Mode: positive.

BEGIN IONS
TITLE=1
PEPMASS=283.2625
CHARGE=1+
283.264 38 precursor
281.246 16
266.255 20
265.252 100 C18H33O+ (H2O lost)
248.247 17
247.243 42
205.190 13
191.181 14
185.152 16 C11H21O2+ (C7H14 lost)
181.158 14 C12H21O+
171.141 16
167.142 22 C11H19O+
163.148 10
153.128 26 C10H17O+
143.146 10
139.110 21
135.116 29 C10H15+
125.095 16 C8H13O+
123.117 15 C9H15+
121.100 16
111.116 15 C8H15+
111.078 15
107.084 14
97.100 17 C7H13+
95.084 27
85.101 30 C6H13+
83.085 25 C6H11+
81.069 19
END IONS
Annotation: The ion is C18H35O2+. Class: Fatty Acyls. RT = 8.5 min

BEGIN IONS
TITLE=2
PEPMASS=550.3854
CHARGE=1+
550.386 100 precursor
548.421 3
547.361 4
533.364 2
532.383 4
532.335 2
508.773 2
506.291 3
495.249 2
479.243 3
450.730 2
418.737 2
411.368 2
367.319 8 C23H43O3+
340.281 2
296.234 2
274.122 2
258.111 3
244.267 2
185.077 5
184.073 88 C5H15NO4P+
166.952 2
166.064 2
135.081 3
132.101 6
124.999 6 C2H6O4P+
104.106 25 C5H14NO+
86.097 3
END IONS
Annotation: Lipid: LPC 20:1 (C28H56NO7P, [M+H]+). Double-bond position and branching are not determined. RT = 8.6 min

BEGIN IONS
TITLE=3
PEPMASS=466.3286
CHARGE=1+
466.329 100 precursor
457.277 1
450.344 1
448.317 4 C23H47NO5P+ (H2O lost)
427.362 1
425.300 1
423.276 2
411.951 1
392.293 2 C20H43NO4P+ (C3H6O2 lost)
379.193 1
314.335 1
313.328 3
312.325 9 C20H42NO+
302.673 1
295.318 4
294.316 24 C20H40N+
294.285 1
273.166 1
263.861 1
249.723 1
205.108 1
198.052 2 C5H13NO5P+
183.044 1
183.014 1
155.008 2
142.023 1
97.101 1 C7H13+
87.049 1
END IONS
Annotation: Ion C23H49NO6P+, likely [M+H]+ of C23H48NO6P; structure open. Class: Glycerophospholipids. RT = 8.6 min.
Candidates for C23H48NO6P [M+H]+, with the chance of each: CCCCCCCCC=CCCCCCCCCNCCOP(=O)(O)OCC(O)CO (in silico) 0.09; other 0.91

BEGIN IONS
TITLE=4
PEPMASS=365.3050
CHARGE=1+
365.304 56 precursor
363.296 3
363.267 3
351.067 3
348.300 20 C23H40O2+•
347.293 34 C23H39O2+ (H2O lost)
346.940 3
319.229 5
309.266 2
293.130 3
232.108 2
218.104 3
217.121 3
209.132 4
189.098 2
175.136 2
137.054 4
133.083 4
131.087 4
125.060 2
124.048 7
123.044 100 C7H7O2+
111.036 2
97.100 4 C7H13+
85.068 2
END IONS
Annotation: Ion C23H41O3+, likely [M+H]+ of C23H40O3; structure open. RT = 8.7 min.
Candidates for C23H40O3 [M+H]+, with the chance of each: 5-[(2R)-2-hydroxyheptadecyl]benzene-1,3-diol, CCCCCCCCCCCCCCCC(O)Cc1cc(O)cc(O)c1 0.04; Hansfordiol A, CC(O)CCCCCCCCCCCCCCCc1cc(O)cc(O)c1 0.03; Hansfordiol C, CCC(O)CCCCCCCCCCCCCCc1cc(O)cc(O)c1 0.03; other 0.90

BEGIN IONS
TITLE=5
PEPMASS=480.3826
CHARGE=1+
440.360 23
439.356 100 C30H47O2+ (C2H3N lost)
421.346 19 C30H45O+ (C2H5NO lost)
409.345 7 C29H45O+ (C3H5NO lost)
381.312 6
299.236 4 C21H31O+
273.223 4
263.122 4
246.194 4
245.189 23 C17H25O+
231.176 4
227.180 7 C17H23+
219.173 10 C15H23O+
207.173 5 C14H23O+
201.162 4
193.159 5 C13H21O+
177.164 6 C13H21+
175.148 6 C13H19+
173.132 6 C13H17+
163.147 4
161.132 8 C12H17+
149.132 12 C11H17+
139.111 8 C9H15O+
137.131 4
135.117 6 C10H15+
133.101 7 C10H13+
109.100 4
107.085 4 C8H11+
END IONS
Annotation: The ion is C32H50NO2+. This ion alone may not settle the call. RT = 8.8 min

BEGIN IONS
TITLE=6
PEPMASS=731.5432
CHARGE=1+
552.399 2
551.901 3
551.395 5 C32H55O7+
379.270 3
378.269 22
377.265 100 C21H38NaO4+
375.259 2
374.759 7
374.258 15
337.205 3
END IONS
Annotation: The ion is C42H76NaO8+. RT = 9.0 min

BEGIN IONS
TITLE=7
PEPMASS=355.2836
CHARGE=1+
355.282 18 precursor
338.277 10
337.274 44 C21H37O3+ (H2O lost)
264.239 20
263.237 100 C18H31O+ (C3H8O3 lost)
246.230 11
245.226 45 C18H29+
179.179 5 C13H23+
175.147 7 C13H19+
165.163 6 C12H21+
163.147 8
161.132 9 C12H17+
151.147 5 C11H19+
149.132 9 C11H17+
147.118 9
137.134 6
135.115 9
133.102 4 C10H13+
123.115 11
121.101 8 C9H13+
119.085 6 C9H11+
109.101 9 C8H13+
107.084 4 C8H11+
97.100 8 C7H13+
95.085 15 C7H11+
93.070 4 C7H9+
83.084 4
81.070 13 C6H9+
END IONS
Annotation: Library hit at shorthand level: MG 18:2 | C21H38O4 | [M+H]+. Belongs to monoacylglycerol. RT = 9.0 min

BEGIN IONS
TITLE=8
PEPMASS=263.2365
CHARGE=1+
263.237 100 precursor
246.234 12 C18H30+•
245.225 28 C18H29+ (H2O lost)
191.175 3
190.165 3
189.161 3
175.150 5
166.167 3
165.164 8
163.146 8
161.133 4 C12H17+
161.095 4
152.148 3
151.148 3 C11H19+
149.131 13 C11H17+
147.116 6 C11H15+
137.129 9
135.118 8
133.099 3
124.117 6
123.117 9 C9H15+
121.099 6
111.113 8
109.102 11 C8H13+
97.101 3 C7H13+
97.063 3
95.086 25 C7H11+
81.070 17 C6H9+
END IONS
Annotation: The ion is C18H31O+. May be an in-source fragment. RT = 9.0 min

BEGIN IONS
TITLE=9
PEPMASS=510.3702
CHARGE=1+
510.366 4 precursor
370.353 14
369.352 42 C27H45+
341.301 5
259.240 3 C19H31+
243.212 3
219.212 2
175.147 4 C13H19+
161.132 5 C12H17+
149.132 3 C11H17+
147.116 8 C11H15+
142.026 100 C2H9NO4P+
135.115 5
123.118 2
121.101 2 C9H13+
END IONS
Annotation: Level 3: C29H52NO4P | [M+H]+ | CC(C)CCCC(C)C1CCC2C3CC=C4CC(OP(=O)(O)OCCN)CCC4(C)C3CCC12C or isomer. RT = 9.1 min

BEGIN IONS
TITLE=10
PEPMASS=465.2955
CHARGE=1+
463.291 6
463.225 6
462.274 3
448.291 12
447.286 45 C23H44O6P+ (H2O lost)
340.294 18
339.289 100 C21H39O3+
249.982 3
247.244 2
201.050 19
184.046 5
183.041 65 C5H12O5P+
177.163 3
157.084 2
155.009 18
152.078 3
151.074 8 C9H11O2+
149.102 2
127.016 6 C2H8O4P+
75.045 3
END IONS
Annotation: Ion C23H46O7P+, likely [M+H]+ of C23H45O7P; structure open. Class: Glycerophospholipids. RT = 9.3 min.
Candidates for C23H45O7P [M+H]+, with the chance of each: CCCCCCCCC=CCCCCCCCC(=O)OCC(O)COP(=O)(O)OCC 0.48; CCCCCCCCC=CCCCCCCCC(=O)OCC(O)COP(=O)(OC)OC 0.19; other 0.33

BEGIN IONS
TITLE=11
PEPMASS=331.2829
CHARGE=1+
327.145 11
314.280 16
313.273 100 C19H37O3+ (H2O lost)
298.254 8
286.690 9
280.178 9
275.253 8
266.165 15
257.250 21
253.111 9
248.161 9
244.167 9
240.240 15
239.236 71 C16H31O+ (C3H8O3 lost)
239.154 11
226.169 11
154.130 8
147.115 8
141.087 7
137.133 12 C10H17+
127.145 8
115.964 8
99.116 22 C7H15+
95.084 26
85.101 32 C6H13+
83.087 25
81.072 8
75.041 9
END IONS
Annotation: The ion is C19H39O4+. RT = 9.4 min

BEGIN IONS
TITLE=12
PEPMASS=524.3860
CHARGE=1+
524.385 7 precursor
384.374 10
383.367 40 C28H47+
301.288 4 C22H37+
233.226 2 C17H29+
229.197 3
217.192 3
201.162 3
189.167 3
184.069 3
176.156 3
175.143 4
163.149 3
161.132 12 C12H17+
151.148 3 C11H19+
149.128 4
147.117 8 C11H15+
144.026 3
142.026 100 C2H9NO4P+
137.133 2
135.117 3 C10H15+
119.088 3
111.113 3
109.100 3 C8H13+
97.101 4 C7H13+
85.103 2
84.083 2
81.067 2
END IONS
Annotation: Level 3: related to the [M+H]+ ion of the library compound, CC(C)CCCC(C)C1CCC2C3CC=C4CC(OP(=O)(O)OCCN)CCC4(C)C3CCC12C, with +CH2 (+14.0157 Da). That gives C30H54NO4P ([M+H]+). The scaffold is a hypothesis. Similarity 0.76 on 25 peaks. RT = 9.5 min

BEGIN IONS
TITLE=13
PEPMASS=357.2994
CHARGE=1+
357.299 22 precursor
340.296 17
339.290 68 C21H39O3+ (H2O lost)
283.261 17 C18H35O2+ (C3H6O2 lost)
266.258 17
265.251 100 C18H33O+ (C3H8O3 lost)
248.244 7
247.241 37 C18H31+
165.162 12
163.152 3
153.127 4 C10H17O+
149.133 7 C11H17+
139.112 5 C9H15O+
135.116 21 C10H15+
123.117 7 C9H15+
121.101 19 C9H13+
111.116 5 C8H15+
111.080 4 C7H11O+
109.101 12 C8H13+
107.085 3 C8H11+
97.102 7
97.065 7 C6H9O+
95.085 13 C7H11+
93.072 4
85.098 3
83.086 19 C6H11+
82.074 3
81.070 12 C6H9+
END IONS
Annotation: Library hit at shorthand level: MG 18:1 | C21H40O4 | [M+H]+. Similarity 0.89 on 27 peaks. RT = 9.7 min

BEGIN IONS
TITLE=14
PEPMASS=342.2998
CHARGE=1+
326.275 8
325.265 32
325.229 15
308.271 14
307.263 67 C20H35O2+ (H2O + NH3 lost)
280.233 23
279.232 100 C18H31O2+ (C2H9NO lost)
267.064 8
261.222 12 C18H29O+ (C2H11NO2 lost)
243.216 23
233.219 8
225.040 9
214.167 9
209.187 10
209.151 8
187.155 10
147.114 18
141.090 9 C8H13O2+
135.118 8
123.078 7
121.103 14
109.099 7
99.083 7
95.084 38 C7H11+
87.042 11
85.102 11
81.071 34
76.076 10
END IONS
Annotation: The ion is C20H40NO3+. RT = 10.3 min

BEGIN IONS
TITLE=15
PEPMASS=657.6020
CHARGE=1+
354.115 2
330.310 3
329.305 5 C20H41O3+
312.297 19
311.293 100 C20H39O2+
265.252 21 C18H33O+
247.240 15 C18H31+
213.189 3
195.106 2
177.164 2
171.137 2
163.146 2
153.121 3
143.144 3
135.116 5 C10H15+
121.101 3
102.066 2
95.083 3
END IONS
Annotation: The ion is C40H81O6+. Class: Fatty Acyls. RT = 10.4 min

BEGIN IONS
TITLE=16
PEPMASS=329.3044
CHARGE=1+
312.301 29
311.292 100 C20H39O2+ (H2O lost)
310.994 5
266.232 4
265.252 37 C18H33O+ (C2H8O2 lost)
255.235 8
248.244 9
247.242 22 C18H31+ (C2H10O3 lost)
209.182 4
191.183 5
177.168 4
171.138 5 C10H19O2+
163.150 7
157.118 4
149.134 9
137.129 6
136.117 4
135.116 20 C10H15+
121.101 13 C9H13+
111.116 8 C8H15+
98.105 6
97.100 10
95.086 14 C7H11+
93.070 4
85.100 9 C6H13+
83.085 9 C6H11+
81.069 8 C6H9+
79.053 4
END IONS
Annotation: Ion C20H41O3+, likely [M+H]+ of C20H40O3; structure open. Class: Fatty Acyls. RT = 10.4 min.
Candidates for C20H40O3 [M+H]+, with the chance of each: ethyl 12-hydroxyoctadecanoate, CCCCCCC(O)CCCCCCCCCCC(=O)OCC 0.09; ethyl 10-hydroxyoctadecanoate, CCCCCCCCC(O)CCCCCCCCC(=O)OCC 0.07; ethyl 9-hydroxyoctadecanoate, CCCCCCCCCC(O)CCCCCCCC(=O)OCC 0.06; other 0.78

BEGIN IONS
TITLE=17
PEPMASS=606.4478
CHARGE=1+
606.454 100 precursor
604.505 3
604.445 5
604.367 3
603.416 8
593.894 2
588.436 6 C32H63NO6P+ (H2O lost)
537.292 4
533.254 2
447.222 4
446.201 2
385.047 2
310.305 2
267.210 3
263.159 3
258.112 5
247.096 2
208.105 2
195.099 2
185.078 6
184.072 73 C5H15NO4P+
177.052 2
166.172 3
166.066 3
124.997 8
124.046 3
123.078 2
104.107 27 C5H14NO+
END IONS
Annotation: lysophosphatidylcholine; LPC 24:1; C32H64NO7P; [M+H]+. Double-bond position and branching are not determined. RT = 10.4 min

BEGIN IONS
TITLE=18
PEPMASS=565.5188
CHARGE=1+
563.396 3
563.320 3
548.508 6
547.506 10 C36H67O3+ (H2O lost)
529.501 11
284.263 12
283.263 73 C18H35O2+
267.264 6
266.254 11
265.253 100 C18H33O+
248.246 4
247.241 12 C18H31+
227.202 4
213.187 3
199.170 3
181.157 5
177.162 8
171.134 4
163.150 3
149.133 7 C11H17+
139.110 5
135.117 6 C10H15+
121.100 9 C9H13+
111.115 3
111.079 4
95.085 7 C7H11+
85.102 5 C6H13+
81.068 4
END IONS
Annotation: The ion is C36H69O4+. Class: Fatty Acyls. RT = 10.5 min

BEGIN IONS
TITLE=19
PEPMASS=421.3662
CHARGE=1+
421.366 100 precursor
419.339 4
419.294 5
419.250 5
406.325 4
405.369 4
404.369 9
403.356 55 C27H47O2+ (H2O lost)
403.291 3
361.314 4
342.172 3
299.258 4 C18H35O3+
292.162 3
291.230 5 C19H31O2+
263.206 3
249.180 4
195.118 4
193.187 4
193.114 4
190.959 3
189.161 4
155.008 11
133.083 3
124.086 4
124.049 6
123.043 83 C7H7O2+
111.115 5
85.100 3 C6H13+
END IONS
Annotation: The ion is C27H49O3+. RT = 10.5 min

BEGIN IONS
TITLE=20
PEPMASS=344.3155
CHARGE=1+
328.293 9
327.290 97 C20H39O3+ (NH3 lost)
300.299 6
300.263 24
299.258 100 C18H35O3+ (C2H7N lost)
297.118 5
283.261 6
282.245 6
281.249 26
265.253 8 C18H33O+ (C2H9NO2 lost)
263.237 9 C18H31O+ (C2H11NO2 lost)
253.250 35
185.150 8
179.142 5 C12H19O+
167.184 7
165.124 6
161.129 6
157.120 8
142.130 8
141.126 32 C9H17O+
124.125 5
123.116 17 C9H15+
109.098 6
97.100 15 C7H13+
95.086 7 C7H11+
83.085 13 C6H11+
81.068 16
79.053 6
END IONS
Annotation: Ion C20H42NO3+, likely [M+NH4]+ of C20H38O3; structure open. Class: Fatty Acyls. RT = 10.6 min.
Candidates for C20H38O3 [M+NH4]+, with the chance of each: ethyl 10-oxooctadecanoate, CCCCCCCCC(=O)CCCCCCCCC(=O)OCC 0.15; other 0.85

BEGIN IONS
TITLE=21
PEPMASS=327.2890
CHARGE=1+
327.289 12 precursor
301.261 4
300.259 18
299.257 100 C18H35O3+ (C2H4 lost)
282.253 5
281.245 18
263.234 7
253.255 10
245.224 7
235.241 2
211.173 3
189.162 2
181.159 3
167.146 3
163.148 2
151.112 4
141.126 16 C9H17O+
123.118 6 C9H15+
111.116 6 C8H15+
97.100 5 C7H13+
83.084 3
81.070 5 C6H9+
END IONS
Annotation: Ion C20H39O3+, likely [M+H]+ of C20H38O3; structure open. RT = 10.7 min.
Candidates for C20H38O3 [M+H]+, with the chance of each: ethyl 10-oxooctadecanoate, CCCCCCCCC(=O)CCCCCCCCC(=O)OCC 0.25; other 0.75

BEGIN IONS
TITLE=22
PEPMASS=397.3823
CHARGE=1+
397.383 100 precursor
315.312 3
276.282 4
236.991 4
235.242 4 C17H31+
229.195 3 C17H25+
189.164 8 C14H21+
179.178 5 C13H23+
177.160 4
176.964 5
175.149 9
165.163 6 C12H21+
163.148 8 C12H19+
161.135 7
149.132 15 C11H17+
147.116 20 C11H15+
137.132 7 C10H17+
135.116 10 C10H15+
133.097 3
128.150 4
123.115 6
121.101 6 C9H13+
113.058 4
109.103 6
105.067 5
95.084 14 C7H11+
84.041 3
81.070 7 C6H9+
END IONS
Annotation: The ion is C29H49+. Class: Steroids and steroid derivatives. RT = 11.3 min

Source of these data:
Source: Mus musculus
Mass spectrometer: maXis
Health: autism spectrum disorder model
Project: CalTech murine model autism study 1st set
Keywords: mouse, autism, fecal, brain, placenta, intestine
